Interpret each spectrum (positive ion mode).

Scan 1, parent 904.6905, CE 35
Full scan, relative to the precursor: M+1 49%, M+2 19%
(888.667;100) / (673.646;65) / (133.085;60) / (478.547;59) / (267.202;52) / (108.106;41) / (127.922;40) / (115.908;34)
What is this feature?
Unassigned. Observed at 4.8 min.

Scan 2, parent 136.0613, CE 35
(136.061;100) (precursor) / (119.035;33) (C5H3N4+ loss of NH3) / (92.024;5) (C4H2N3+ loss of CH4N2) / (82.039;4) (C3H4N3+ loss of C2H2N2) / (94.039;4) (C4H4N3+ loss of CH2N2) / (120.015;3) / (95.870;3)
Best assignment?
The ion is C5H6N5+. Estimated probability 1.00. Observed at 4.8 min.

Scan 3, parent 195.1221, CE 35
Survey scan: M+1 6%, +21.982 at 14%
(121.064;100) / (91.054;11) (C7H7+) / (93.069;9) (C7H9+) / (103.054;8) / (135.963;7) / (76.075;7) / (71.948;6)
Annotation?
Formula C8H18O5 ([M+H]+), rings plus double bonds: 0. No structure assigned. Observed at 4.9 min.

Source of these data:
Organism or sample type: Homo sapiens
Mass spectrometer: Obitrap ID-X Tribrid
Material: tibial bone
Time: 872 days post-mortem
Clinical group: deceased body donor
Method: HILIC, positive ESI, metabolomics
Decomposition stage: Skeletonised
Dataset: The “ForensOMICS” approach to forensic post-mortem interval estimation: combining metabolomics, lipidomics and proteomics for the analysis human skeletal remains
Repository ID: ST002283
